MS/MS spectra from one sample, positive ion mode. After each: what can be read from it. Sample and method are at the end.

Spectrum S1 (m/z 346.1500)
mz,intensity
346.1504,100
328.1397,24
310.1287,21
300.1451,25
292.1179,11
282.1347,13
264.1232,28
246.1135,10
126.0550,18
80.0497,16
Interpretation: Ion formula C15H24NO8+; adduct and structure open. Class: Carboxylic acids and derivatives. It comes off at 77 s.
Peaks:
  80.0497: C5H6N+
  126.0550: C6H8NO2+
  246.1135: C14H16NO3+
  264.1232: C14H18NO4+ (CH6O4 lost)
  282.1347: C14H20NO5+ (CH2O2 + H2O lost)
  292.1179: C15H18NO5+ (3 H2O lost)
  300.1451: C14H22NO6+ (CH2O2 lost)
  310.1287: C15H20NO6+ (2 H2O lost)
  328.1397: C15H22NO7+ (H2O lost)
  346.1504: C15H24NO8+ precursor

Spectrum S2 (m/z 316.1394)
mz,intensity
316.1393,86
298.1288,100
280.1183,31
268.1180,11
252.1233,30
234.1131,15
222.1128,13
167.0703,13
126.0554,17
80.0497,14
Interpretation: Likely formula C14H21NO7 ([M+H]+, ion C14H22NO7+). It comes off at 77 s.
Peaks:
  80.0497: C5H6N+
  126.0554: C6H8NO2+
  167.0703: C9H11O3+
  222.1128: C12H16NO3+ (C2H6O4 lost)
  234.1131: C13H16NO3+ (CH6O4 lost)
  252.1233: C13H18NO4+ (CH2O2 + H2O lost)
  268.1180: C13H18NO5+ (CH4O2 lost)
  280.1183: C14H18NO5+ (2 H2O lost)
  298.1288: C14H20NO6+ (H2O lost)
  316.1393: C14H22NO7+ precursor

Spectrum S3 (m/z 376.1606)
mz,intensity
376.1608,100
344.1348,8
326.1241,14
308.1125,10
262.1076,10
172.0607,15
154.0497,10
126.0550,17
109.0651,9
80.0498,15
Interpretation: Ion formula C16H26NO9+; adduct and structure open. It comes off at 78 s.
Peaks:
  80.0498: C5H6N+
  109.0651: C7H9O+
  126.0550: C6H8NO2+
  154.0497: C7H8NO3+
  172.0607: C7H10NO4+
  262.1076: C14H16NO4+
  308.1125: C15H18NO6+ (CH8O3 lost)
  326.1241: C15H20NO7+ (CH6O2 lost)
  344.1348: C15H22NO8+ (CH4O lost)
  376.1608: C16H26NO9+ precursor

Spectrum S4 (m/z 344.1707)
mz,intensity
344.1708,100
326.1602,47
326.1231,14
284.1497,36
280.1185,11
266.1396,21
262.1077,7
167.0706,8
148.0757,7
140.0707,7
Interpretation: Ion formula C16H26NO7+; adduct and structure open. It comes off at 82 s.
Peaks:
  140.0707: C7H10NO2+
  148.0757: C9H10NO+
  167.0706: C9H11O3+
  262.1077: C14H16NO4+ (C2H10O3 lost)
  266.1396: C14H20NO4+ (C2H6O3 lost)
  280.1185: C14H18NO5+ (C2H8O2 lost)
  284.1497: C14H22NO5+ (C2H4O2 lost)
  326.1602: C16H24NO6+ (H2O lost)
  344.1708: C16H26NO7+ precursor

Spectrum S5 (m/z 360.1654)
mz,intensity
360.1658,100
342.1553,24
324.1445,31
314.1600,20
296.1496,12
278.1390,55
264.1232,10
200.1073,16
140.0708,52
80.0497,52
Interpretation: Ion formula C16H26NO8+; adduct and structure open. It comes off at 83 s.
Peaks:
  80.0497: C5H6N+
  140.0708: C7H10NO2+
  200.1073: C13H14NO+
  264.1232: C14H18NO4+ (C2H8O4 lost)
  278.1390: C15H20NO4+ (CH6O4 lost)
  296.1496: C15H22NO5+ (CH2O2 + H2O lost)
  314.1600: C15H24NO6+ (CH2O2 lost)
  324.1445: C16H22NO6+ (2 H2O lost)
  342.1553: C16H24NO7+ (H2O lost)
  360.1658: C16H26NO8+ precursor

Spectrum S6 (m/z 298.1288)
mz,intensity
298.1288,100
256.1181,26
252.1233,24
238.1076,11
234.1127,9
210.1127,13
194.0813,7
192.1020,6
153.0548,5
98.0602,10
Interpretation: Ion formula probably C14H20NO6+. It comes off at 85 s.
Peaks:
  98.0602: C5H8NO+
  153.0548: C8H9O3+
  192.1020: C11H14NO2+
  194.0813: C10H12NO3+
  210.1127: C11H16NO3+ (C3H4O3 lost)
  234.1127: C13H16NO3+ (CH2O2 + H2O lost)
  238.1076: C12H16NO4+ (C2H4O2 lost)
  252.1233: C13H18NO4+ (CH2O2 lost)
  256.1181: C12H18NO5+ (C2H2O lost)
  298.1288: C14H20NO6+ precursor

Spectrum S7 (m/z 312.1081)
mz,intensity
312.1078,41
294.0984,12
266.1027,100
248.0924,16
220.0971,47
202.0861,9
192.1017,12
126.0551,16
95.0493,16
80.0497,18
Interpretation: Likely formula C14H17NO7 ([M+H]+, ion C14H18NO7+). It comes off at 89 s.
Peaks:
  80.0497: C5H6N+
  95.0493: C6H7O+
  126.0551: C6H8NO2+
  192.1017: C11H14NO2+
  202.0861: C12H12NO2+
  220.0971: C12H14NO3+ (C2H4O4 lost)
  248.0924: C13H14NO4+ (CH2O2 + H2O lost)
  266.1027: C13H16NO5+ (CH2O2 lost)
  294.0984: C14H16NO6+ (H2O lost)
  312.1078: C14H18NO7+ precursor

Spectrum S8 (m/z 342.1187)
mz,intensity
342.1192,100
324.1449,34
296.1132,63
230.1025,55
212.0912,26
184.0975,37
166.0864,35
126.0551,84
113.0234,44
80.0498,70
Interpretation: Likely formula C15H19NO8 ([M+H]+, ion C15H20NO8+). It comes off at 91 s.
Peaks:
  80.0498: C5H6N+
  113.0234: C5H5O3+
  126.0551: C6H8NO2+
  166.0864: C9H12NO2+
  184.0975: C9H14NO3+
  212.0912: C10H14NO4+
  230.1025: C10H16NO5+
  296.1132: C14H18NO6+ (CH2O2 lost)
  342.1192: C15H20NO8+ precursor

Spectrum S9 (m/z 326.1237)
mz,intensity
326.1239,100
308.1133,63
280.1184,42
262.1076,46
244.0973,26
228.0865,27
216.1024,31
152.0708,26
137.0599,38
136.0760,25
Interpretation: Likely formula C15H19NO7 ([M+H]+, ion C15H20NO7+). It comes off at 92 s.
Peaks:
  136.0760: C8H10NO+
  137.0599: C8H9O2+
  152.0708: C8H10NO2+
  216.1024: C13H14NO2+
  228.0865: C10H14NO5+ (C5H6O2 lost)
  244.0973: C14H14NO3+ (CH6O4 lost)
  262.1076: C14H16NO4+ (CH2O2 + H2O lost)
  280.1184: C14H18NO5+ (CH2O2 lost)
  308.1133: C15H18NO6+ (H2O lost)
  326.1239: C15H20NO7+ precursor

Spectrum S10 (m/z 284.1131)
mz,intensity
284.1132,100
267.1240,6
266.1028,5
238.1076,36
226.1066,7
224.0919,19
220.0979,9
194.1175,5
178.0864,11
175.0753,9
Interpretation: Likely formula C13H17NO6 ([M+H]+, ion C13H18NO6+). It comes off at 95 s.
Peaks:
  175.0753: C11H11O2+
  178.0864: C10H12NO2+
  194.1175: C11H16NO2+ (C2H2O4 lost)
  220.0979: C12H14NO3+ (CH2O2 + H2O lost)
  224.0919: C11H14NO4+ (C2H4O2 lost)
  238.1076: C12H16NO4+ (CH2O2 lost)
  266.1028: C13H16NO5+ (H2O lost)
  284.1132: C13H18NO6+ precursor
Candidates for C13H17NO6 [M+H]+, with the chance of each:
  CC(=CC=CC(=O)O)C1CNC(C(=O)O)C1CC(=O)O (in silico) (10%)
  O=C(O)CC12OC3C=CCCOC3C1CNC2C(=O)O (3%)
  other (87%)

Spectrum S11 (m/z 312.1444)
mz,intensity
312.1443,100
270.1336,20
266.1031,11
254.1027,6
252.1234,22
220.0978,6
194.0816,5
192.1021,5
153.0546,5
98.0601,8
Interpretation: Ion formula C15H22NO6+; adduct and structure open. It comes off at 101 s.
Peaks:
  98.0601: C5H8NO+
  153.0546: C8H9O3+
  192.1021: C11H14NO2+
  194.0816: C10H12NO3+
  220.0978: C12H14NO3+ (C3H8O3 lost)
  252.1234: C13H18NO4+ (C2H4O2 lost)
  254.1027: C12H16NO5+ (C3H6O lost)
  266.1031: C13H16NO5+ (C2H6O lost)
  270.1336: C13H20NO5+ (C2H2O lost)
  312.1443: C15H22NO6+ precursor

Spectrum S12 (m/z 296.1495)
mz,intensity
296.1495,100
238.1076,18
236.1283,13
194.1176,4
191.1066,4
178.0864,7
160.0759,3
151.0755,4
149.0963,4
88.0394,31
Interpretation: Likely formula C15H21NO5 ([M+H]+, ion C15H22NO5+). It comes off at 109 s.
Peaks:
  88.0394: C3H6NO2+
  149.0963: C10H13O+
  151.0755: C9H11O2+
  160.0759: C10H10NO+
  178.0864: C10H12NO2+
  191.1066: C12H15O2+
  194.1176: C11H16NO2+
  236.1283: C13H18NO3+ (C2H4O2 lost)
  238.1076: C12H16NO4+ (C3H6O lost)
  296.1495: C15H22NO5+ precursor

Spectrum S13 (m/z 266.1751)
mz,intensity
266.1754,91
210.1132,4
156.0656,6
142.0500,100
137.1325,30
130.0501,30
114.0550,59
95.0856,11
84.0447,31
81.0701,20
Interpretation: Ion formula C15H24NO3+; adduct and structure open. It comes off at 112 s.
Peaks:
  81.0701: C6H9+
  84.0447: C4H6NO+
  95.0856: C7H11+
  114.0550: C5H8NO2+
  130.0501: C5H8NO3+
  137.1325: C10H17+
  142.0500: C6H8NO3+
  156.0656: C7H10NO3+
  210.1132: C11H16NO3+ (C4H8 lost)
  266.1754: C15H24NO3+ precursor

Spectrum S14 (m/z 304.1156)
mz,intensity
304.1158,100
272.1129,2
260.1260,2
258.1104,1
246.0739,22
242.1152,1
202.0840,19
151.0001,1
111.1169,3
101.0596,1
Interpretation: Likely formula C14H19NO5 ([M+Na]+, ion C14H19NNaO5+). It comes off at 115 s.
Peaks:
  101.0596: C5H9O2+
  111.1169: C8H15+
  151.0001: C5H4NaO4+
  202.0840: C10H13NNaO2+
  242.1152: C13H17NNaO2+ (CH2O3 lost)
  246.0739: C11H13NNaO4+ (C3H6O lost)
  258.1104: C13H17NNaO3+ (CH2O2 lost)
  260.1260: C13H19NNaO3+ (CO2 lost)
  304.1158: C14H19NNaO5+ precursor
Candidates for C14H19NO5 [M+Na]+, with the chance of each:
  CN1C(=CC=C2C(=O)OC(C)(C)OC2=O)OCC1(C)C (19%)
  CC1CCC2=NOC(C3C(=O)OC(C)(C)OC3=O)C2C1 (7%)
  COc1ccc(NC(C(=O)O)C2COC(C)(C)O2)cc1 (3%)
  other (71%)

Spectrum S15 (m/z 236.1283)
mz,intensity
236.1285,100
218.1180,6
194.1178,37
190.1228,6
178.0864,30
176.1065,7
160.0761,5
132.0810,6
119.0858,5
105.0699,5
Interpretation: Ion formula C13H18NO3+; adduct and structure open. It comes off at 119 s.
Peaks:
  105.0699: C8H9+
  119.0858: C9H11+
  132.0810: C9H10N+
  160.0761: C10H10NO+ (C3H8O2 lost)
  176.1065: C11H14NO+ (C2H4O2 lost)
  178.0864: C10H12NO2+ (C3H6O lost)
  190.1228: C12H16NO+ (CH2O2 lost)
  194.1178: C11H16NO2+ (C2H2O lost)
  218.1180: C13H16NO2+ (H2O lost)
  236.1285: C13H18NO3+ precursor

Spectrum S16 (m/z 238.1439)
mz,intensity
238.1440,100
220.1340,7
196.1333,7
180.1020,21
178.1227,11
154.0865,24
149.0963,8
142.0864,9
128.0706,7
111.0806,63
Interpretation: Likely formula C13H19NO3 ([M+H]+, ion C13H20NO3+). It comes off at 121 s.
Peaks:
  111.0806: C7H11O+
  128.0706: C6H10NO2+
  142.0864: C7H12NO2+ (C6H8O lost)
  149.0963: C10H13O+ (C3H7NO2 lost)
  154.0865: C8H12NO2+ (C5H8O lost)
  178.1227: C11H16NO+ (C2H4O2 lost)
  180.1020: C10H14NO2+ (C3H6O lost)
  196.1333: C11H18NO2+ (C2H2O lost)
  220.1340: C13H18NO2+ (H2O lost)
  238.1440: C13H20NO3+ precursor

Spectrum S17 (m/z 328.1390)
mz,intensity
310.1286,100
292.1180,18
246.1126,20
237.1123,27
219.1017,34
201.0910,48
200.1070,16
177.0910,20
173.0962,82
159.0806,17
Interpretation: Ion formula C15H22NO7+; adduct and structure open. It comes off at 124 s.
Peaks:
  159.0806: C11H11O+
  173.0962: C12H13O+
  177.0910: C11H13O2+
  200.1070: C13H14NO+
  201.0910: C13H13O2+
  219.1017: C13H15O3+
  237.1123: C13H17O4+ (C2H5NO3 lost)
  246.1126: C14H16NO3+ (CH6O4 lost)
  292.1180: C15H18NO5+ (2 H2O lost)
  310.1286: C15H20NO6+ (H2O lost)

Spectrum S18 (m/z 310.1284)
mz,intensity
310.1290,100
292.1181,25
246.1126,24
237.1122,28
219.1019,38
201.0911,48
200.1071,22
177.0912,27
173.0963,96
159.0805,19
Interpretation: Ion formula C15H20NO6+; adduct and structure open. May be an in-source fragment of S17. It comes off at 125 s.
Peaks:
  159.0805: C11H11O+
  173.0963: C12H13O+
  177.0912: C11H13O2+
  200.1071: C13H14NO+
  201.0911: C13H13O2+
  219.1019: C13H15O3+ (C2H5NO3 lost)
  237.1122: C13H17O4+ (C2H3NO2 lost)
  246.1126: C14H16NO3+ (CH2O2 + H2O lost)
  292.1181: C15H18NO5+ (H2O lost)
  310.1290: C15H20NO6+ precursor

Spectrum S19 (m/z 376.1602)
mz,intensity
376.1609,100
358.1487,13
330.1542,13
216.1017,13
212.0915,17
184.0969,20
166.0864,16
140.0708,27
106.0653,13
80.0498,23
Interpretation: Ion formula C16H26NO9+; adduct and structure open. It comes off at 126 s.
Peaks:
  80.0498: C5H6N+
  106.0653: C7H8N+
  140.0708: C7H10NO2+
  166.0864: C9H12NO2+
  184.0969: C9H14NO3+
  212.0915: C10H14NO4+
  216.1017: C13H14NO2+
  330.1542: C15H24NO7+ (CH2O2 lost)
  376.1609: C16H26NO9+ precursor

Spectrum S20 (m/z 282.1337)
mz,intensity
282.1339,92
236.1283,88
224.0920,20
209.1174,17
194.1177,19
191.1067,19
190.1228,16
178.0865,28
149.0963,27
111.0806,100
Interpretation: Ion formula C14H20NO5+; adduct and structure open. It comes off at 127 s.
Peaks:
  111.0806: C7H11O+
  149.0963: C10H13O+
  178.0865: C10H12NO2+
  190.1228: C12H16NO+ (C2H4O4 lost)
  191.1067: C12H15O2+ (C2H5NO3 lost)
  194.1177: C11H16NO2+ (C3H4O3 lost)
  209.1174: C12H17O3+ (C2H3NO2 lost)
  224.0920: C11H14NO4+ (C3H6O lost)
  236.1283: C13H18NO3+ (CH2O2 lost)
  282.1339: C14H20NO5+ precursor

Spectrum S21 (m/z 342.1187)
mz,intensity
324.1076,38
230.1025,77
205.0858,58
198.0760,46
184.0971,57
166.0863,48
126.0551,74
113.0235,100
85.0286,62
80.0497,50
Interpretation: Likely formula C15H19NO8 ([M+H]+, ion C15H20NO8+). It comes off at 130 s.
Peaks:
  80.0497: C5H6N+
  85.0286: C4H5O2+
  113.0235: C5H5O3+
  126.0551: C6H8NO2+
  166.0863: C9H12NO2+
  184.0971: C9H14NO3+
  198.0760: C9H12NO4+
  205.0858: C12H13O3+
  230.1025: C10H16NO5+
  324.1076: C15H18NO7+ (H2O lost)

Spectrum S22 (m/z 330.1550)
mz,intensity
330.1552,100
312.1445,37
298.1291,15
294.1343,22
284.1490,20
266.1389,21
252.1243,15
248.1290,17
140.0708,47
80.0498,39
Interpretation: Ion formula C15H24NO7+; adduct and structure open. It comes off at 132 s.
Peaks:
  80.0498: C5H6N+
  140.0708: C7H10NO2+
  248.1290: C14H18NO3+ (CH6O4 lost)
  252.1243: C13H18NO4+ (C2H6O3 lost)
  266.1389: C14H20NO4+ (CH2O2 + H2O lost)
  284.1490: C14H22NO5+ (CH2O2 lost)
  294.1343: C15H20NO5+ (2 H2O lost)
  298.1291: C14H20NO6+ (CH4O lost)
  312.1445: C15H22NO6+ (H2O lost)
  330.1552: C15H24NO7+ precursor

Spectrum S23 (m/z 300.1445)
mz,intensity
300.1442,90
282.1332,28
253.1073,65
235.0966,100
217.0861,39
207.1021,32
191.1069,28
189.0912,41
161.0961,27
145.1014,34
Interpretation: Ion formula C14H22NO6+; adduct and structure open. It comes off at 139 s.
Peaks:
  145.1014: C11H13+
  161.0961: C11H13O+
  189.0912: C12H13O2+
  191.1069: C12H15O2+
  207.1021: C12H15O3+ (C2H7NO3 lost)
  217.0861: C13H13O3+ (CH9NO3 lost)
  235.0966: C13H15O4+ (CH7NO2 lost)
  253.1073: C13H17O5+ (CH5NO lost)
  282.1332: C14H20NO5+ (H2O lost)
  300.1442: C14H22NO6+ precursor

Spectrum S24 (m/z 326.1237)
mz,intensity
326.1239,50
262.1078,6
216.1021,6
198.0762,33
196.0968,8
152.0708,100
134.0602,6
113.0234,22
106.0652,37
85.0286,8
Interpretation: Likely formula C15H19NO7 ([M+H]+, ion C15H20NO7+). It comes off at 148 s.
Peaks:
  85.0286: C4H5O2+
  106.0652: C7H8N+
  113.0234: C5H5O3+
  134.0602: C8H8NO+
  152.0708: C8H10NO2+
  196.0968: C10H14NO3+
  198.0762: C9H12NO4+
  216.1021: C13H14NO2+
  262.1078: C14H16NO4+ (CH2O2 + H2O lost)
  326.1239: C15H20NO7+ precursor

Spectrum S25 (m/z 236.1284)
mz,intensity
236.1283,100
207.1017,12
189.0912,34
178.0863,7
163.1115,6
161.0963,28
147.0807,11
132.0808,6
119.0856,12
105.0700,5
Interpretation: Likely formula C13H17NO3 ([M+H]+, ion C13H18NO3+). It comes off at 152 s.
Peaks:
  105.0700: C8H9+
  119.0856: C9H11+
  132.0808: C9H10N+
  147.0807: C10H11O+ (C3H7NO2 lost)
  161.0963: C11H13O+ (C2H5NO2 lost)
  163.1115: C11H15O+ (C2H3NO2 lost)
  178.0863: C10H12NO2+ (C3H6O lost)
  189.0912: C12H13O2+ (CH5NO lost)
  207.1017: C12H15O3+ (CH3N lost)
  236.1283: C13H18NO3+ precursor

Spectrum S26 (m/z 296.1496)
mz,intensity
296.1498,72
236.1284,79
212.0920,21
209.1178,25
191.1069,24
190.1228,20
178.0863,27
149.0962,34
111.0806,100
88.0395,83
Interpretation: Ion formula C15H22NO5+; adduct and structure open. It comes off at 157 s.
Peaks:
  88.0395: C3H6NO2+
  111.0806: C7H11O+
  149.0962: C10H13O+
  178.0863: C10H12NO2+
  190.1228: C12H16NO+
  191.1069: C12H15O2+
  209.1178: C12H17O3+ (C3H5NO2 lost)
  212.0920: C10H14NO4+ (C5H8O lost)
  236.1284: C13H18NO3+ (C2H4O2 lost)
  296.1498: C15H22NO5+ precursor

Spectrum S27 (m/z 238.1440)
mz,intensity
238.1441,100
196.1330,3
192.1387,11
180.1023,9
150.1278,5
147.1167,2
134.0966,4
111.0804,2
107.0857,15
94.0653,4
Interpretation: Likely formula C13H19NO3 ([M+H]+, ion C13H20NO3+). It comes off at 158 s.
Peaks:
  94.0653: C6H8N+
  107.0857: C8H11+
  111.0804: C7H11O+
  134.0966: C9H12N+
  147.1167: C11H15+ (C2H5NO3 lost)
  150.1278: C10H16N+ (C3H4O3 lost)
  180.1023: C10H14NO2+ (C3H6O lost)
  192.1387: C12H18NO+ (CH2O2 lost)
  196.1330: C11H18NO2+ (C2H2O lost)
  238.1441: C13H20NO3+ precursor

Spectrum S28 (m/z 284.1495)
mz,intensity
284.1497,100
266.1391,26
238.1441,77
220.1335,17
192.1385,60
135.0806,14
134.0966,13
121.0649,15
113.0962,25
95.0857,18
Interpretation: Ion formula C14H22NO5+; adduct and structure open. Class: Carboxylic acids and derivatives. It comes off at 164 s.
Peaks:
  95.0857: C7H11+
  113.0962: C7H13O+
  121.0649: C8H9O+
  134.0966: C9H12N+
  135.0806: C9H11O+
  192.1385: C12H18NO+ (C2H4O4 lost)
  220.1335: C13H18NO2+ (CH2O2 + H2O lost)
  238.1441: C13H20NO3+ (CH2O2 lost)
  266.1391: C14H20NO4+ (H2O lost)
  284.1497: C14H22NO5+ precursor

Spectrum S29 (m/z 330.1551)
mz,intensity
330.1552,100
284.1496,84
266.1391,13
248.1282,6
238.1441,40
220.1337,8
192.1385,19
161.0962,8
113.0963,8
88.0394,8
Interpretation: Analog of 3-Pyrrolidineacetic acid, 2-carboxy-4-[(1Z,3E,5R)-5-carboxy-1-methyl-1,3-hexadien-1-yl]-, (2S,3S,4S)- (CC(=CC=CC(C)C(=O)O)C1CNC(C(=O)O)C1CC(=O)O); mass difference +18.0106, +H2O. That gives C15H24NO7+. The scaffold is a hypothesis. It comes off at 164 s.
Peaks:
  88.0394: C3H6NO2+
  113.0963: C7H13O+
  161.0962: C11H13O+
  192.1385: C12H18NO+
  220.1337: C13H18NO2+
  238.1441: C13H20NO3+ (C2H4O4 lost)
  248.1282: C14H18NO3+ (CH6O4 lost)
  266.1391: C14H20NO4+ (CH2O2 + H2O lost)
  284.1496: C14H22NO5+ (CH2O2 lost)
  330.1552: C15H24NO7+ precursor

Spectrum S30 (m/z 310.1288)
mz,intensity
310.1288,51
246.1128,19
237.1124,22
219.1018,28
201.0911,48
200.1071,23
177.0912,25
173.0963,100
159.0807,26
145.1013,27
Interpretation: Ion formula C15H20NO6+; adduct and structure open. It comes off at 166 s.
Peaks:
  145.1013: C11H13+
  159.0807: C11H11O+
  173.0963: C12H13O+
  177.0912: C11H13O2+
  200.1071: C13H14NO+
  201.0911: C13H13O2+
  219.1018: C13H15O3+ (C2H5NO3 lost)
  237.1124: C13H17O4+ (C2H3NO2 lost)
  246.1128: C14H16NO3+ (CH2O2 + H2O lost)
  310.1288: C15H20NO6+ precursor

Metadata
Mass spectrometer: Q Exactive
Run details: material: dainic acid A; run type: standard; method: Q Exactive
Title: 220420 EcoHABMBARI0421 EnvMetabOrbi
Keywords: Ocean
